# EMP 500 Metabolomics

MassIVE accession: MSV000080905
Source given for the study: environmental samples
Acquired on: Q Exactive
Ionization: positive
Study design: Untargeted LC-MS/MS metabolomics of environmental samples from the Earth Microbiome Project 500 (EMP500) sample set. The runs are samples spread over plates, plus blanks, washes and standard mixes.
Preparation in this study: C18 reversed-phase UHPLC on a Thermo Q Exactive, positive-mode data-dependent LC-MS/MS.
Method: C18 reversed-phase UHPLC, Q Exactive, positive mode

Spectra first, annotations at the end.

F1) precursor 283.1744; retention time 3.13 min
73.029 (27), 80.948 (6), 87.044 (12, C4H7O2+), 89.060 (100, C4H9O2+), 133.086 (58, C6H13O3+), 177.113 (7, C8H17O4+), 239.149 (26, C10H23O6+ (C2H4O lost))
F2) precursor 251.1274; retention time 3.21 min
69.034 (5, C4H5O+), 80.948 (12), 109.028 (4, C6H5O2+), 121.028 (7, C7H5O2+), 149.060 (100, C9H9O2+), 150.063 (5), 205.122 (93, C13H17O2+ (CH2O2 lost)), 206.125 (7), 233.117 (89, C14H17O3+ (H2O lost)), 234.120 (8)
F3) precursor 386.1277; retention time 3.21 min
80.948 (10), 87.044 (36, C4H7O2+), 89.060 (7), 133.085 (10), 139.077 (5), 155.956 (6), 156.012 (6, C6H6NO2S+), 229.108 (33, C12H13N4O+), 230.116 (29, C12H14N4O+•), 231.124 (10, C12H15N4O+), 275.311 (6), 320.153 (7), 386.128 (100, C18H20N5O3S+ (precursor))
F4) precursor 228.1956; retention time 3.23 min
67.054 (22, C5H7+), 81.070 (36, C6H9+), 83.086 (38, C6H11+), 95.086 (100, C7H11+), 97.101 (30, C7H13+), 109.101 (56, C8H13+), 116.952 (33), 117.960 (22), 118.967 (21), 119.975 (34), 133.101 (20, C10H13+ (C3H13NO2 lost)), 134.962 (24), 163.940 (33), 163.965 (83), 175.148 (64, C13H19+ (2 H2O + NH3 lost)), 181.950 (20), 193.159 (40, C13H21O+ (H2O + NH3 lost)), 212.065 (50)
F5) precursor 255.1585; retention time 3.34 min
57.070 (7, C4H9+), 87.044 (6, C4H7O2+), 95.085 (5, C7H11+), 109.101 (17, C8H13+), 125.096 (4, C8H13O+), 137.096 (6, C9H13O+), 139.075 (13, C8H11O2+), 149.132 (11, C11H17+), 151.148 (11, C11H19+), 167.143 (7, C11H19O+ (C3H4O3 lost)), 195.138 (100, C12H19O2+ (C2H4O2 lost)), 196.141 (6), 255.159 (11, C14H23O4+ (precursor))
F6) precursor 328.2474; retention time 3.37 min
73.029 (8, C3H5O2+), 74.097 (100, C4H12N+), 89.060 (24), 133.086 (16), 177.112 (4), 283.174 (9)
F7) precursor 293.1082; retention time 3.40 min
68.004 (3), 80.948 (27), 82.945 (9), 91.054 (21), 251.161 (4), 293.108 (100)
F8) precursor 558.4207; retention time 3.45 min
57.034 (7, C3H5O+), 59.050 (100, C3H7O+), 115.075 (4, C6H11O2+), 117.091 (40, C6H13O2+), 175.133 (17, C9H19O3+), 233.175 (7, C12H25O4+)
F9) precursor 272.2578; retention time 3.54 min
86.060 (6, C4H8NO+), 100.076 (14, C5H10NO+), 254.248 (100, C16H32NO+ (H2O lost)), 255.251 (6), 272.258 (33, C16H34NO2+ (precursor))
F10) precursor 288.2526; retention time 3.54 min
55.055 (9, C4H7+), 57.070 (7, C4H9+), 69.070 (4, C5H9+), 71.086 (7, C5H11+), 83.086 (25, C6H11+), 85.101 (3, C6H13+), 88.076 (9, C4H10NO+), 90.977 (3), 100.112 (11, C6H14N+), 102.055 (13, C4H8NO2+), 106.086 (18, C4H12NO2+), 116.071 (38, C5H10NO2+), 118.123 (49, C6H16NO+), 144.102 (6, C7H14NO2+), 226.081 (3), 243.083 (10), 270.242 (22, C16H32NO2+ (H2O lost)), 288.253 (100, C16H34NO3+ (precursor))
F11) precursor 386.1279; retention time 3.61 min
80.948 (3), 87.044 (5), 106.065 (3, C7H8N+), 108.044 (5, C6H6NO+), 156.012 (8, C6H6NO2S+), 157.048 (2), 215.092 (3, C11H11N4O+), 229.108 (38, C12H13N4O+), 230.116 (22, C12H14N4O+•), 231.124 (25, C12H15N4O+), 245.103 (2), 293.070 (4, C12H13N4O3S+ (C6H7N lost)), 311.080 (3), 320.153 (4), 386.128 (100, C18H20N5O3S+ (precursor))
F12) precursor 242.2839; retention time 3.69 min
57.070 (12, C4H9+), 71.086 (15, C5H11+), 80.948 (2), 130.159 (8, C8H20N+), 131.974 (2), 159.969 (2), 177.979 (3), 242.284 (100, C16H36N+ (precursor))

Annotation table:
F1 (283.1744): [M+H]+ of C12H26O7. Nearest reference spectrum Hexaethylene glycol, OCCOCCOCCOCCOCCOCCO; the fit is partial, so an isomer is as likely.
F2 (251.1274): Ion C14H19O4+, likely [M+H]+ of C14H18O4; structure open. Class: Organooxygen compounds. (p = 0.99).
Chance of each structure for C14H18O4 [M+H]+: 5-(4-ethoxyphenyl)-3-methyl-5-oxopentanoic acid, CCOc1ccc(C(=O)CC(C)CC(=O)O)cc1 22%; 6-(4-ethoxyphenyl)-6-oxohexanoic acid, CCOc1ccc(C(=O)CCCCC(=O)O)cc1 17%; other 61%
F3 (386.1277): Ion C18H20N5O3S+, likely [M+H]+ of C18H19N5O3S; structure open. Class: Benzene and substituted derivatives.
F4 (228.1956): Ion formula C13H26NO2+; adduct and structure open.
F5 (255.1585): Ion formula C14H23O4+; adduct and structure open.
F6 (328.2474): Ion formula C18H34NO4+; adduct and structure open. (p = 0.95)
F7 (293.1082): Unknown.
F8 (558.4207): [M+NH4]+ of C27H56O10: PPG (9), CC(O)COC(C)COC(C)COC(C)COC(C)COC(C)COC(C)COC(C)COC(C)CO. Class: Organooxygen compounds.
Chance of each structure for C27H56O10 [M+NH4]+: PPG (9), CC(O)COC(C)COC(C)COC(C)COC(C)COC(C)COC(C)COC(C)COC(C)CO 97%; other 3%
F9 (272.2578): Ion C16H34NO2+, likely [M+H]+ of C16H33NO2; structure open. (p = 0.81).
Chance of each structure for C16H33NO2 [M+H]+: CCCCCCCCCCCCN1CCOC(O)C1 (in silico) 11%; other 89%
F10 (288.2526): Ion C16H34NO3+, likely [M+H]+ of C16H33NO3; structure open.
F11 (386.1279): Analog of Sulfapyrazole (Cc1cc(NS(=O)(=O)c2ccc(N)cc2)n(-c2ccccc2)n1); mass difference +57.0215, +C2H3NO. So [M+H]+ of C18H19N5O3S. The link is tentative.
F12 (242.2839): Ion formula C16H36N+; adduct and structure open. Class: Organonitrogen compounds.
